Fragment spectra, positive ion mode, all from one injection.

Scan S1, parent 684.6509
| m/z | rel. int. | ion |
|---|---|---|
| 60.044 | 12 | C2H6NO+ |
| 264.267 | 5 | C18H34N+ |
| 282.279 | 14 | C18H36NO+ |
| 300.290 | 8 | C18H38NO2+ |
| 648.629 | 17 | C42H82NO3+ |
| 666.638 | 100 | C42H84NO4+ |
| 684.649 | 61 | C42H86NO5+ (precursor) |
The ion is C42H86NO5+. Estimated probability 1.00. Observed at 675 s.

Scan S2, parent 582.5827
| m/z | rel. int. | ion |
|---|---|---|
| 57.069 | 9 | C4H9+ |
| 70.064 | 4 |  |
| 71.085 | 8 | C5H11+ |
| 88.075 | 21 |  |
| 97.099 | 5 |  |
| 102.091 | 11 |  |
| 298.310 | 100 | C19H40NO+ |
| 311.295 | 95 | C20H39O2+ |
| 316.320 | 5 | C19H42NO2+ |
| 582.581 | 8 | C37H76NO3+ (precursor) |
The ion is C37H76NO3+. Estimated probability 0.98. Observed at 629 s.

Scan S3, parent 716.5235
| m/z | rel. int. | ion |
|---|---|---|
| 57.069 | 39 | C4H9+ |
| 67.053 | 31 | C5H7+ |
| 71.085 | 32 | C5H11+ |
| 81.070 | 49 | C6H9+ |
| 85.101 | 20 | C6H13+ |
| 95.085 | 43 | C7H11+ |
| 97.100 | 15 | C7H13+ |
| 109.101 | 25 | C8H13+ |
| 239.237 | 16 | C16H31O+ |
| 575.503 | 100 | C37H67O4+ |
Fragments are those of a phosphatidylethanolamine. Mass fits PE 34:2, C39H74NO8P, as [M+H]+. Sum composition; the individual chains are not resolved. Observed at 628 s.

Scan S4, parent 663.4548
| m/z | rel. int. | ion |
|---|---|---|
| 439.201 | 8 | C26H32O4P+ |
| 495.265 | 23 | C30H40O4P+ |
| 551.327 | 68 | C34H48O4P+ |
| 552.323 | 8 |  |
| 607.388 | 87 | C38H56O4P+ |
| 607.444 | 4 |  |
| 608.395 | 5 |  |
| 663.452 | 100 | C42H64O4P+ (precursor) |
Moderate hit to Tris(2,4-di-tert-butylphenyl)phosphate, CC(C)(C)c1ccc(OP(=O)(Oc2ccc(C(C)(C)C)cc2C(C)(C)C)Oc2ccc(C(C)(C)C)cc2C(C)(C)C)c(C(C)(C)C)c1; C42H63O4P as [M+H]+. The formula is firmer than the structure. Observed at 670 s.

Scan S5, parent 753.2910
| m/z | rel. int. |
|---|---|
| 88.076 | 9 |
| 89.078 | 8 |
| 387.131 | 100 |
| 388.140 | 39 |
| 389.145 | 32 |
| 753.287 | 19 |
No annotation. Observed at 664 s.

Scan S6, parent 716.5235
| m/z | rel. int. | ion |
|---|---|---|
| 60.044 | 38 | C2H6NO+ |
| 102.090 | 11 | C5H12NO+ |
| 575.502 | 100 | C37H67O4+ |
| 576.504 | 7 |  |
Level 3: PE 34:2 | C39H74NO8P | [M+H]+. Observed at 645 s.

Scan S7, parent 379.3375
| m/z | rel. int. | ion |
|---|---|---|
| 55.053 | 6 | C4H7+ |
| 57.069 | 32 | C4H9+ |
| 69.069 | 100 | C5H9+ |
| 81.070 | 6 | C6H9+ |
| 83.085 | 17 | C6H11+ |
| 109.100 | 8 | C8H13+ |
| 149.133 | 9 | C11H17+ |
| 165.163 | 6 | C12H21+ |
| 213.164 | 8 | C16H21+ |
| 309.256 | 8 | C23H33+ |
The ion is C28H43+. Likely class: Steroids and steroid derivatives. Estimated probability 1.00. Observed at 639 s.
Ranked candidates: Ergosterol, CC(C)C(C)C=CC(C)C1CCC2C3=CC=C4CC(O)CCC4(C)C3CCC21C as [M+H-H2O]+: 26%; CC(C)C(C)C=CC(C)C1CCC2C3C(O)C=C4CC(O)CCC4(C)C3CCC12C as [M+H-2H2O]+: 8%; CC1=C(C=CC2=CCCC3(C)C2CCC3C(C)C=CC(C)C(C)C)CC(O)CC1 as [M+H-H2O]+: 4%; ergosta-7,22-diene-3beta,6beta-diol, CC(C)C(C)C=CC(C)C1CCC2C3=CC(O)C4CC(O)CCC4(C)C3CCC21C as [M+H-2H2O]+: 3%; not listed: 59%

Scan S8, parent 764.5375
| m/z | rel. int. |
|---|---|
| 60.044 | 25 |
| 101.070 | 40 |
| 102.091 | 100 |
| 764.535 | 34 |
Unknown. Observed at 677 s.

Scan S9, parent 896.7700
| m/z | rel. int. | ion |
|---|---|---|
| 67.053 | 5 |  |
| 243.209 | 8 | C18H27+ |
| 523.447 | 4 | C36H59O2+ |
| 599.500 | 100 | C39H67O4+ |
| 600.505 | 5 |  |
| 879.739 | 19 | C57H99O6+ |
| 896.769 | 49 | C57H102NO6+ (precursor) |
Lipid: TG 54:6 (C57H98O6, [M+NH4]+). Observed at 737 s.

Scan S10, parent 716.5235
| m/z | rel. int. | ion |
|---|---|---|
| 44.049 | 22 | C2H6N+ |
| 57.069 | 56 | C4H9+ |
| 67.053 | 39 | C5H7+ |
| 71.085 | 22 | C5H11+ |
| 81.070 | 78 | C6H9+ |
| 83.086 | 22 | C6H11+ |
| 95.085 | 32 | C7H11+ |
| 109.101 | 39 | C8H13+ |
| 123.117 | 23 | C9H15+ |
| 575.501 | 100 | C37H67O4+ |
[M+H]+ of PE 34:2, C39H74NO8P (rule-based lipid annotation). Only the total of carbons and double bonds is known. Observed at 636 s.

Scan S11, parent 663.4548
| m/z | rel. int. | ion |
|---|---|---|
| 495.263 | 29 | C30H40O4P+ |
| 551.327 | 68 | C34H48O4P+ |
| 607.390 | 100 | C38H56O4P+ |
| 608.392 | 6 |  |
| 663.452 | 89 | C42H64O4P+ (precursor) |
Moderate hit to Tris(2,4-di-tert-butylphenyl)phosphate, CC(C)(C)c1cc(C(C)(C)C)ccc1OP(=O)(Oc1ccc(C(C)(C)C)cc1C(C)(C)C)Oc1ccc(C(C)(C)C)cc1C(C)(C)C; C42H63O4P as [M+H]+. The formula is firmer than the structure. Observed at 665 s.

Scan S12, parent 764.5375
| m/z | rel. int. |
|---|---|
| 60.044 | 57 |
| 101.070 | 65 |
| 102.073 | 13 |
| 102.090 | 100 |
No confident match or formula. Observed at 677 s.

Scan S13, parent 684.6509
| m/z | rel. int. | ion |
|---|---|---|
| 60.044 | 100 | C2H6NO+ |
| 109.101 | 7 | C8H13+ |
| 252.269 | 7 |  |
| 264.268 | 34 | C18H34N+ |
| 265.252 | 14 | C18H33O+ |
| 270.278 | 6 | C17H36NO+ |
| 282.279 | 69 | C18H36NO+ |
| 300.289 | 14 | C18H38NO2+ |
| 648.628 | 11 | C42H82NO3+ |
| 666.641 | 8 | C42H84NO4+ |
Likely formula C42H85NO5 ([M+H]+, ion C42H86NO5+). Likely class: Sphingolipids. Estimated probability 0.96. Observed at 677 s.

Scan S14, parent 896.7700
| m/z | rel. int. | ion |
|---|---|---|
| 69.069 | 30 | C5H9+ |
| 79.053 | 17 | C6H7+ |
| 81.070 | 21 | C6H9+ |
| 91.053 | 22 |  |
| 95.086 | 16 | C7H11+ |
| 127.111 | 14 | C8H15O+ |
| 245.226 | 17 | C18H29+ |
| 319.264 | 17 | C21H35O2+ |
| 337.273 | 21 | C21H37O3+ |
| 599.504 | 100 | C39H67O4+ |
triacylglycerol; TG 54:6; C57H98O6; [M+NH4]+. Observed at 735 s.

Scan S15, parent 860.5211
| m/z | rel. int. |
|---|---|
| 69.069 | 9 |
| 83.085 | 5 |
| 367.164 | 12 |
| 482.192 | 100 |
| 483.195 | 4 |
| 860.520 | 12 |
Unknown. Observed at 641 s.

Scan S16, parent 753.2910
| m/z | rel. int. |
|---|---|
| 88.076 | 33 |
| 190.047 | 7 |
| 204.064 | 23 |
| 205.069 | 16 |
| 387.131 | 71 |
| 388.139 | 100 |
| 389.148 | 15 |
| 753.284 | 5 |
Unassigned. Observed at 664 s.

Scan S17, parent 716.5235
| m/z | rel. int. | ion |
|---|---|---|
| 57.069 | 29 | C4H9+ |
| 60.044 | 100 | C2H6NO+ |
| 81.070 | 11 | C6H9+ |
| 95.084 | 29 | C7H11+ |
| 97.099 | 9 |  |
| 102.090 | 12 |  |
| 109.101 | 8 | C8H13+ |
| 151.148 | 10 | C11H19+ |
| 263.238 | 11 |  |
| 575.501 | 34 | C37H67O4+ |
Fragments are those of a phosphatidylethanolamine. Mass fits PE 34:2, C39H74NO8P, as [M+H]+. Observed at 645 s.

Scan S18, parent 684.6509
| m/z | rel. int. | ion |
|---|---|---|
| 43.053 | 20 |  |
| 60.044 | 96 | C2H6NO+ |
| 69.069 | 33 | C5H9+ |
| 90.053 | 21 |  |
| 97.065 | 20 | C6H9O+ |
| 97.100 | 27 |  |
| 109.101 | 17 | C8H13+ |
| 264.267 | 61 | C18H34N+ |
| 265.252 | 26 | C18H33O+ |
| 282.280 | 100 | C18H36NO+ |
Likely formula C42H85NO5 ([M+H]+, ion C42H86NO5+). Estimated probability 0.93. Observed at 681 s.

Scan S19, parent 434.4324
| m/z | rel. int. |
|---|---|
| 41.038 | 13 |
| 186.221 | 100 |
Unassigned. Observed at 728 s.

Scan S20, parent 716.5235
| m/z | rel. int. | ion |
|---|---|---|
| 44.049 | 23 | C2H6N+ |
| 57.069 | 46 | C4H9+ |
| 67.053 | 26 | C5H7+ |
| 71.085 | 24 | C5H11+ |
| 81.070 | 42 | C6H9+ |
| 83.086 | 21 | C6H11+ |
| 95.085 | 36 | C7H11+ |
| 109.100 | 22 | C8H13+ |
| 123.116 | 16 | C9H15+ |
| 575.502 | 100 | C37H67O4+ |
phosphatidylethanolamine; PE 34:2; C39H74NO8P; [M+H]+. Observed at 630 s.

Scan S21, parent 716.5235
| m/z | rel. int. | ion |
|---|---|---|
| 60.044 | 61 | C2H6NO+ |
| 101.070 | 6 |  |
| 102.090 | 100 | C5H12NO+ |
| 575.503 | 56 | C37H67O4+ |
| 716.522 | 66 | C39H75NO8P+ (precursor) |
Lipid: PE 34:2 (C39H74NO8P, [M+H]+). Only the total of carbons and double bonds is known. Observed at 642 s.

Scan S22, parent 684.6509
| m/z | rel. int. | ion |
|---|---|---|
| 56.048 | 7 |  |
| 282.278 | 16 | C18H36NO+ |
| 384.382 | 4 | C24H50NO2+ |
| 426.392 | 7 | C26H52NO3+ |
| 630.613 | 5 | C42H80NO2+ |
| 631.616 | 5 |  |
| 648.630 | 21 | C42H82NO3+ |
| 666.640 | 100 | C42H84NO4+ |
| 667.642 | 11 |  |
| 684.648 | 60 | C42H86NO5+ (precursor) |
The ion is C42H86NO5+. Likely class: Sphingolipids. Estimated probability 1.00. Observed at 679 s.

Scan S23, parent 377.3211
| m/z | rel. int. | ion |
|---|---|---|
| 57.069 | 44 | C4H9+ |
| 69.069 | 100 | C5H9+ |
| 81.070 | 17 | C6H9+ |
| 83.085 | 24 | C6H11+ |
| 183.116 | 14 | C14H15+ |
| 185.133 | 13 | C14H17+ |
| 251.179 | 39 | C19H23+ |
| 253.195 | 13 | C19H25+ |
| 293.225 | 16 | C22H29+ |
| 377.320 | 43 | C28H41+ (precursor) |
The ion is C28H41+. Likely class: Steroids and steroid derivatives. Estimated probability 1.00. Observed at 657 s.

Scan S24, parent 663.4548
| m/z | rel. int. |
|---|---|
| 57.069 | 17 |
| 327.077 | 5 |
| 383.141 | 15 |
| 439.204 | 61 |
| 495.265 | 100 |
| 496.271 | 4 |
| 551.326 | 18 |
Unassigned. Observed at 668 s.

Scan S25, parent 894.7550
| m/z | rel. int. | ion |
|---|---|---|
| 67.053 | 33 |  |
| 69.069 | 35 | C5H9+ |
| 93.069 | 73 | C7H9+ |
| 95.084 | 43 |  |
| 107.084 | 31 |  |
| 113.095 | 32 | C7H13O+ |
| 135.117 | 42 | C10H15+ |
| 147.116 | 34 | C11H15+ |
| 597.487 | 100 | C39H65O4+ |
| 599.504 | 71 | C39H67O4+ |
The ion is C57H100NO6+. Estimated probability 0.90. Observed at 727 s.

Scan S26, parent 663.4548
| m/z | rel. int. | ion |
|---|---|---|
| 495.265 | 27 | C30H40O4P+ |
| 551.327 | 53 | C34H48O4P+ |
| 607.390 | 100 | C38H56O4P+ |
| 663.452 | 69 | C42H64O4P+ (precursor) |
C42H63O4P, [M+H]+: Tris(2,4-di-tert-butylphenyl)phosphate or an isomer (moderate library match). CC(C)(C)c1ccc(OP(=O)(Oc2ccc(C(C)(C)C)cc2C(C)(C)C)Oc2ccc(C(C)(C)C)cc2C(C)(C)C)c(C(C)(C)C)c1. Observed at 672 s.

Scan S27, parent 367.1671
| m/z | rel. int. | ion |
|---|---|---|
| 160.076 | 9 | C10H10NO+ |
| 161.078 | 4 |  |
| 182.079 | 10 |  |
| 207.090 | 5 | C14H11N2+ |
| 266.114 | 11 |  |
| 307.145 | 5 | C19H19N2O2+ |
| 325.153 | 15 | C19H21N2O3+ |
| 349.154 | 16 | C21H21N2O3+ |
| 350.137 | 7 | C21H20NO4+ |
| 367.165 | 100 | C21H23N2O4+ (precursor) |
The ion is C21H23N2O4+. Estimated probability 0.99. Observed at 653 s.

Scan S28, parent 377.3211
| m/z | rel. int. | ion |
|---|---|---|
| 57.069 | 9 | C4H9+ |
| 69.069 | 100 | C5H9+ |
| 81.069 | 8 | C6H9+ |
| 83.085 | 27 | C6H11+ |
| 109.101 | 11 | C8H13+ |
| 183.116 | 10 | C14H15+ |
| 251.180 | 9 | C19H23+ |
| 252.185 | 9 |  |
| 293.227 | 18 | C22H29+ |
| 377.321 | 18 | C28H41+ (precursor) |
The ion is C28H41+. Estimated probability 0.99. Observed at 658 s.

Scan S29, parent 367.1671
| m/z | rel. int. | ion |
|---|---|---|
| 182.082 | 4 |  |
| 226.121 | 13 | C15H16NO+ |
| 236.107 | 4 | C16H14NO+ |
| 254.080 | 5 | C15H12NO3+ |
| 295.108 | 6 | C17H15N2O3+ |
| 308.092 | 9 | C18H14NO4+ |
| 321.163 | 7 |  |
| 349.152 | 16 | C21H21N2O3+ |
| 350.138 | 4 | C21H20NO4+ |
| 367.164 | 100 | C21H23N2O4+ (precursor) |
Likely formula C21H22N2O4 ([M+H]+, ion C21H23N2O4+). Estimated probability 0.77. Observed at 663 s.
Ranked candidates for C21H22N2O4 [M+H]+: Speradine a, CC(=O)C1=C(O)C2C3C4C(=O)N(C)c5cccc(c54)CC3C(C)(C)N2C1=O: 26%; not listed: 74%

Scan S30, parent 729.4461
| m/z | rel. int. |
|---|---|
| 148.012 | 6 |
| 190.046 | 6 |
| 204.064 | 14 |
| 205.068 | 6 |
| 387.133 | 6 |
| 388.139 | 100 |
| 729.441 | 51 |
Unknown. Observed at 658 s.

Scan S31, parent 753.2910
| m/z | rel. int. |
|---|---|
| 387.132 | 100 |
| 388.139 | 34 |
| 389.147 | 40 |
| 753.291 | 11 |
No annotation. Observed at 662 s.

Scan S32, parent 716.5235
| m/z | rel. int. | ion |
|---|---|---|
| 44.049 | 19 | C2H6N+ |
| 57.069 | 25 | C4H9+ |
| 67.054 | 29 | C5H7+ |
| 69.069 | 23 | C5H9+ |
| 71.085 | 43 | C5H11+ |
| 81.070 | 49 | C6H9+ |
| 95.084 | 42 | C7H11+ |
| 109.102 | 21 | C8H13+ |
| 123.117 | 23 | C9H15+ |
| 575.504 | 100 | C37H67O4+ |
Lipid: PE 34:2 (C39H74NO8P, [M+H]+). Observed at 632 s.

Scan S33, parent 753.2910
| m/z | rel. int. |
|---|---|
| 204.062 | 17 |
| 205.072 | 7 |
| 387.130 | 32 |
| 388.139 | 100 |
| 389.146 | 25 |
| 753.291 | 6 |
Unassigned. Observed at 655 s.

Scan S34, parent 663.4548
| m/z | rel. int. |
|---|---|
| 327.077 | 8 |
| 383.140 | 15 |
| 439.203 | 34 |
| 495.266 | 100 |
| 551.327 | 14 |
Unassigned. Observed at 670 s.

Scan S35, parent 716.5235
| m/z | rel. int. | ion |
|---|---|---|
| 60.044 | 16 | C2H6NO+ |
| 102.091 | 69 | C5H12NO+ |
| 575.503 | 89 | C37H67O4+ |
| 716.519 | 100 | C39H75NO8P+ (precursor) |
Fragments are those of a phosphatidylethanolamine. Mass fits PE 34:2, C39H74NO8P, as [M+H]+. Observed at 645 s.

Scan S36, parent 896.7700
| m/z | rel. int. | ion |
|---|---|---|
| 55.053 | 6 | C4H7+ |
| 337.273 | 7 | C21H37O3+ |
| 523.454 | 6 |  |
| 544.836 | 5 |  |
| 599.503 | 100 | C39H67O4+ |
| 613.526 | 9 |  |
| 753.633 | 6 |  |
| 861.732 | 5 | C57H97O5+ |
| 879.743 | 52 | C57H99O6+ |
| 896.766 | 35 | C57H102NO6+ (precursor) |
triacylglycerol; TG 54:6; C57H98O6; [M+NH4]+. Only the total of carbons and double bonds is known. Observed at 735 s.

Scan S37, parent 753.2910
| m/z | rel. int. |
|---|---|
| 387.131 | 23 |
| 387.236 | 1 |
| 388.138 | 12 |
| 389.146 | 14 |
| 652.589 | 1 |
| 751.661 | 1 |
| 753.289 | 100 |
Not annotated. Observed at 662 s.

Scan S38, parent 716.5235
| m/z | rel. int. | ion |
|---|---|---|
| 101.069 | 3 |  |
| 102.090 | 16 | C5H12NO+ |
| 575.502 | 62 | C37H67O4+ |
| 576.510 | 3 | C33H71NO4P+ |
| 716.521 | 100 | C39H75NO8P+ (precursor) |
phosphatidylethanolamine; PE 34:2; C39H74NO8P; [M+H]+. Observed at 639 s.

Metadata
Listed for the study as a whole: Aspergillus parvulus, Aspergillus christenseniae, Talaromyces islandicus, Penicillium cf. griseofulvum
Instrument: 6545 Q-TOF LC/MS
Study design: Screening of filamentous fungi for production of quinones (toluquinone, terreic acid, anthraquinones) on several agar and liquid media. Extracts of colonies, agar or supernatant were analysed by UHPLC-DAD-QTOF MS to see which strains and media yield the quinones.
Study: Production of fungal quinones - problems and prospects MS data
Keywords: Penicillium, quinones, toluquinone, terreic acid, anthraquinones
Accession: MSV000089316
